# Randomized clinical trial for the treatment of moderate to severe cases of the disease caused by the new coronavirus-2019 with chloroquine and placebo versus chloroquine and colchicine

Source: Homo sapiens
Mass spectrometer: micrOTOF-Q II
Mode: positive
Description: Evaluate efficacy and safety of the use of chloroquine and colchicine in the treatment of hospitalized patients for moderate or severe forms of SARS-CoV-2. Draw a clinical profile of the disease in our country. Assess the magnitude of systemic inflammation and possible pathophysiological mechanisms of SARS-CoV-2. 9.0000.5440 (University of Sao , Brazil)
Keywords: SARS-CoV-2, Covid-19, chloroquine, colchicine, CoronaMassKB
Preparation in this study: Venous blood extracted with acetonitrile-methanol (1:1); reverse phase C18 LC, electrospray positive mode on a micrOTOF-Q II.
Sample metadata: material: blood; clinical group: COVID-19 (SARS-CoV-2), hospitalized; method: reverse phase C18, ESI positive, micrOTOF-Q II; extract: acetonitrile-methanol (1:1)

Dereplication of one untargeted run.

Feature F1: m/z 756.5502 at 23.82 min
	79.0492:1
	98.9805:4
	99.0718:1
	124.9966:8
	184.0728:10 C5H15NO4P+
	313.2859:1 C23H37+
	339.1743:1
	347.2542:1 C22H35O3+
	355.0777:1
	371.2207:1
	465.3448:1
	529.2683:1
	603.4073:1
	653.4689:1 C41H66O4P+
	658.3679:1
	675.4321:1
	697.3655:1
	704.5021:1 C41H71NO6P+
	709.3345:1
	753.8076:1
	754.4771:5
	756.5449:100 C42H79NO8P+ (precursor)
ID: Lipid: PC 34:3 (C42H78NO8P, [M+H]+).

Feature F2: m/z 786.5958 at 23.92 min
	98.9754:1
	104.1026:4
	124.9966:12
	125.9986:1
	184.0729:12 C5H15NO4P+
	185.0777:1
	504.3310:1
	783.5669:1
	786.5927:100 C44H85NO8P+ (precursor)
ID: phosphatidylcholine; PC 36:2; C44H84NO8P; [M+H]+.

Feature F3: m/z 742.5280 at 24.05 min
	95.0747:4
	104.1019:2
	107.0817:4
	109.0986:4
	111.1110:4
	135.1230:3
	184.0682:4
	306.2837:4
	480.2876:2
	601.5114:100
	602.5157:51 C38H68NO4+
	602.7203:2
	603.5247:11
	604.5058:2
	740.4971:3
	742.5301:20 C41H77NO8P+ (precursor)
ID: Ion C41H77NO8P+, likely [M+H]+ of C41H76NO8P; structure open. Likely class: Glycerophospholipids.

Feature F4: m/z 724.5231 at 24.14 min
	93.0666:2
	95.0821:3
	105.0630:8
	107.0775:5
	119.0805:3
	121.1000:2
	266.2849:3
	269.2240:3
	279.2655:3
	330.2706:3
	361.2676:100
	362.2699:31
	363.2764:2
	364.2576:52 C18H39NO4P+
	365.2615:6
	484.2722:7
	485.2867:3
	583.5018:24
	584.5072:10
	585.4884:4
	707.5153:2
	724.5256:19 C41H75NO7P+ (precursor)
ID: Ion C41H75NO7P+, likely [M+H]+ of C41H74NO7P; structure open. Likely class: Glycerophospholipids.

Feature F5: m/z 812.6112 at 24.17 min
	98.9761:3
	104.1029:11
	105.1127:3
	110.0337:3
	115.0708:3
	124.9948:24
	157.1770:3
	184.0723:27 C5H15NO4P+
	185.0613:4
	185.2401:2
	264.2700:2 C18H34N+
	305.2055:3
	372.1339:2
	439.0287:3
	487.8383:3
	525.3398:5
	677.7269:3
	756.5374:9
	769.2562:3
	795.6364:4
	796.7069:3
	812.6141:100 C46H87NO8P+ (precursor)
ID: Level 3: PC 38:3 | C46H86NO8P | [M+H]+.
